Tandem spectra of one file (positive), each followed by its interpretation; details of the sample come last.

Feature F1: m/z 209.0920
(91.055 13) [C7H7+] (92.051 8) (94.066 11) (105.044 5) [C6H5N2+] (117.056 5) (118.065 69) [C8H8N+ (C2H5NO3 lost)] (120.044 46) [C7H6NO+ (C3H7NO2 lost)] (132.044 30) [C8H6NO+ (C2H7NO2 lost)] (136.074 16) (146.060 100) [C9H8NO+ (CH5NO2 lost)] (147.064 7) (150.056 6) (174.056 14) [C10H8NO2+ (H2O + NH3 lost)] (175.059 5)
What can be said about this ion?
Kynurenine, C10H12N2O3, [M+H]+, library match (level 2). SMILES Nc1ccccc1C(=O)CC(N)C(=O)O. Compound class: Organic oxygen compounds / Organooxygen compounds. Elutes at 0.5 min.

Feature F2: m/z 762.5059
(120.966 5) (164.009 11) (184.073 100) [C5H15NO4P+] (185.076 10) (337.273 9) [C21H37O3+] (597.488 6) [C39H65O4+] (619.468 9) [C34H68O7P+] (620.471 5) (621.488 38) [C41H65O4+] (622.489 15) (717.448 6) [C41H66O8P+ (C2H7N lost)] (760.487 12) (760.590 4)
What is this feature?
Composition C43H73NO8P+; not identified further. Class: Glycerophospholipids. (p = 0.96). Elutes at 10.1 min.

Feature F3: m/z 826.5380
(86.096 5) [C5H12N+] (146.982 60) [C2H5NaO4P+] (164.989 4) (184.073 17) (337.275 7) (621.487 20) (622.491 9) (643.468 90) (644.473 39) (645.474 11) (767.461 74) [C43H69NaO8P+ (C3H9N lost)] (768.465 38) (769.474 11) (826.536 100) [C46H78NNaO8P+ precursor]
Annotation?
C46H78NNaO8P+; most likely C46H78NO8P as [M+Na]+. No structure assigned. Class: Glycerophospholipids. (p = 0.96). Elutes at 10.5 min.

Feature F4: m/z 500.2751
(69.071 5) (119.085 5) [C9H11+] (120.966 37) (121.100 5) (164.008 31) [C2H8NNaO4P+] (337.272 100) (338.279 27) (359.252 10) (361.264 6) (457.233 29) [C21H39NaO7P+ (C2H5N lost)] (458.236 7) (473.196 11) (474.194 5) (500.275 17) [C23H44NNaO7P+ precursor]
What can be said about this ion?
Lipid LPE 18:2 (C23H44NO7P, [M+Na]+); chains and positions are not fixed. (p = 0.92). Elutes at 6.7 min.

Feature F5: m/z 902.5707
(188.091 6) (220.037 6) [C7H11NO5P+] (263.238 4) [C18H31O+] (304.080 5) (599.504 100) [C39H67O4+] (600.508 44) (601.510 10) (818.532 7) [C46H77NO9P+ (CH8O4 lost)] (902.576 5) [C47H85NO13P+ precursor]
What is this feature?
Composition C47H85NO13P+; not identified further. Class: Glycerophospholipids. (p = 0.98). Elutes at 10.2 min.

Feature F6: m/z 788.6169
(184.074 100) [C5H15NO4P+] (185.077 7) (605.550 27) [C39H73O4+] (606.555 11) (786.602 4) (788.616 6) [C44H87NO8P+ precursor]
What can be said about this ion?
C44H87NO8P+; most likely C44H86NO8P as [M+H]+. No structure assigned. Class: Glycerophospholipids. (p = 0.98). Elutes at 9.5 min.

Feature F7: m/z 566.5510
(196.204 6) (208.206 55) [C14H26N+] (209.209 5) (224.238 14) (226.216 6) [C14H28NO+] (236.237 100) [C16H30N+] (237.241 21) (254.245 17) (255.249 5) (264.267 6) [C18H34N+] (548.540 9) [C36H70NO2+ (H2O lost)]
What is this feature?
C36H72NO3+; most likely C36H71NO3 as [M+H]+. No structure assigned. Class: Sphingolipids. (p = 0.99). Elutes at 12.1 min.

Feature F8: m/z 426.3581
(85.029 60) [C4H5O2+] (86.033 3) (135.117 5) [C10H15+] (144.101 15) [C7H14NO2+] (149.133 3) (241.141 3) (255.157 3) (265.253 3) [C18H33O+] (269.174 3) [C15H25O4+] (367.283 11) [C22H39O4+ (C3H9N lost)] (368.287 4) (426.358 100) [C25H48NO4+ precursor]
Identity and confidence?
C25H47NO4, seen as [M+H]+: CAR 18:1. Compound class: acylcarnitine. Elutes at 7.6 min.

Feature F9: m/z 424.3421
(83.089 2) (85.029 38) [C4H5O2+] (95.085 5) [C7H11+] (109.101 4) [C8H13+] (121.100 4) (123.115 5) (133.102 3) [C10H13+] (144.102 16) [C7H14NO2+] (147.117 3) [C11H15+] (157.048 2) (161.131 2) (263.235 3) (365.266 3) (424.342 100) [C25H46NO4+ precursor]
Identity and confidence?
Lipid: CAR 18:2 (C25H45NO4, [M+H]+). Elutes at 7.2 min.

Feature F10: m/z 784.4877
(167.979 5) (184.073 78) [C5H15NO4P+] (185.078 9) (185.991 5) (325.215 6) (439.221 7) (504.250 7) [C27H39NO6P+] (781.558 9) (784.487 100) [C45H71NO8P+ precursor]
Identity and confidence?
Level 4: C45H71NO8P+. Elutes at 13.1 min.

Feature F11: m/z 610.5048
(76.039 16) [C2H6NO2+] (81.071 7) (95.085 10) [C7H11+] (97.102 8) [C7H13+] (109.100 10) [C8H13+] (121.102 10) (135.117 13) [C10H15+] (217.195 20) [C16H25+] (235.206 31) [C16H27O+] (236.208 7) (253.219 18) (310.236 29) (328.248 100) [C18H34NO4+] (329.251 21)
What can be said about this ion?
Composition C36H68NO6+; not identified further. (p = 0.95). Elutes at 9.7 min.

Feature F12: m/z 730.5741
(184.073 20) [C5H15NO4P+] (265.252 6) [C18H33O+] (294.318 4) (307.302 10) (308.304 5) (339.290 100) [C21H39O3+] (340.293 24) (392.295 17) [C27H38NO+] (589.564 8) (590.562 6) [C35H77NO3P+]
Which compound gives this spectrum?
Composition C41H81NO7P+; not identified further. Class: Glycerophospholipids. (p = 0.99). Elutes at 8.9 min.

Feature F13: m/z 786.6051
(184.073 100) [C5H15NO4P+] (185.076 6) (605.549 36) [C39H73O4+] (606.558 11) (786.596 8) [C44H85NO8P+ precursor]
Annotation?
Composition C44H85NO8P+; not identified further. Class: Glycerophospholipids. (p = 0.98). Elutes at 9.0 min.

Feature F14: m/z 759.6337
(184.073 100) [C5H15NO4P+] (185.076 4) (337.274 14) [C21H37O3+] (621.487 45) (622.493 15)
Which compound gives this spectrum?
Fragments are those of a sphingomyelin. Mass fits SM 38:1;O2, C43H87N2O6P, as [M+H]+. Elutes at 10.1 min.

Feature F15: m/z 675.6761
(303.305 12) [C22H39+] (321.316 23) [C22H41O+] (322.319 5) (338.342 100) [C22H44NO+] (339.345 24)
What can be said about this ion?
Composition C44H87N2O2+; not identified further. Class: Fatty Acyls. (p = 0.99). Elutes at 9.7 min.

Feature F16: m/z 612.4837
(102.057 6) (121.102 4) [C9H13+] (130.050 39) (148.060 100) (191.178 7) (209.190 9) [C14H25O+] (356.242 26) [C19H34NO5+] (357.247 6)
Identity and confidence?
Composition C35H66NO7+; not identified further. (p = 0.92). Elutes at 10.3 min.

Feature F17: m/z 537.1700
(136.062 25) [C5H6N5+] (137.045 100) [C5H5N4O+] (138.049 8) (268.103 18)
Best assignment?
Composition C20H25N8O10+; not identified further. Class: Purine nucleosides. (p = 0.91). Elutes at 0.4 min.
Possible structures for C10H12N4O5 [2M+H]+ (probability): Inosine, O=c1nc[nH]c2c1ncn2C1OC(CO)C(O)C1O 30%; something else 70%

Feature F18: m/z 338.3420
(83.086 83) [C6H11+] (95.086 61) [C7H11+] (97.101 89) [C7H13+] (100.076 58) [C5H10NO+] (107.085 58) [C8H11+] (109.101 50) [C8H13+] (111.080 52) [C7H11O+] (114.091 71) [C6H12NO+] (121.101 78) [C9H13+] (128.107 47) [C7H14NO+] (135.117 98) [C10H15+] (149.132 77) [C11H17+] (303.305 53) [C22H39+ (H2O + NH3 lost)] (338.342 100) [C22H44NO+ precursor]
Annotation?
Composition C22H44NO+; not identified further. Class: Fatty Acyls. (p = 1.00). Elutes at 9.7 min.

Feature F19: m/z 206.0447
(104.050 7) [C7H6N+] (132.044 86) [C8H6NO+ (C2H2O3 lost)] (133.047 10) (160.039 14) [C9H6NO2+ (CH2O2 lost)] (178.050 100) [C9H8NO3+ (CO lost)] (179.053 9)
Identity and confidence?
C10H7NO4, seen as [M+H]+. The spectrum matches xanthurenic acid, O=C(O)c1cc(=O)c2cccc(O)c2[nH]1 (MSI level 2). Regioisomers cannot be ruled out by MS2. Compound class: Organoheterocyclic compounds > Quinolines and derivatives. Elutes at 1.1 min.

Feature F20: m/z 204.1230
(84.081 4) (85.029 100) [C4H5O2+ acylcarnitine marker] (86.033 6) (129.076 5) (144.101 12) [C7H14NO2+ (C2H4O2 lost)] (204.124 11) [C9H18NO4+ precursor]
Which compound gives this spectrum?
[M]+ of Acetylcarnitine (C9H18NO4); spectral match. CC(=O)OC(CC(=O)O)C[N+](C)(C)C Shorthand CAR 2:0. Stereochemistry is not determined. Belongs to Lipids and lipid-like molecules / Fatty Acyls. Elutes at 0.3 min.

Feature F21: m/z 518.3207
(86.096 7) [C5H12N+] (95.085 7) [C7H11+] (104.106 19) (124.999 5) (146.980 69) (164.995 5) (184.074 100) (185.072 6) (313.275 69) [C19H37O3+] (314.280 17) (337.275 7) (459.251 38) (460.256 8) (518.322 17) [C24H50NNaO7P+ precursor]
Which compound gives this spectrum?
Composition C24H50NNaO7P+; not identified further. Class: Glycerophospholipids. (p = 1.00). Elutes at 6.9 min.

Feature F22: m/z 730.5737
(121.102 4) (184.073 16) [C5H15NO4P+] (294.315 4) [C20H40N+] (307.299 13) [C21H39O+] (308.300 5) (339.290 100) [C21H39O3+] (340.293 24) (392.290 16) [C24H40O4+•] (589.557 9) [C39H73O3+]
Best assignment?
Composition C41H81NO7P+; not identified further. Class: Glycerophospholipids. (p = 0.99). Elutes at 9.4 min.

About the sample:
Source given for the study: food metagenome
Acquired on: maXis
Study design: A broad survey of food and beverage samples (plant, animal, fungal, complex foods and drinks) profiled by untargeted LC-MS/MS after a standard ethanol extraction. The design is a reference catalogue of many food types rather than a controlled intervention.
Setting: solid material, frozen
Extract: ethanol-water (19:1)
Method: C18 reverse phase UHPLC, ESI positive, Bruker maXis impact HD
Material: Cricket
Study: GFOP - Food - Beverage - Data set 1
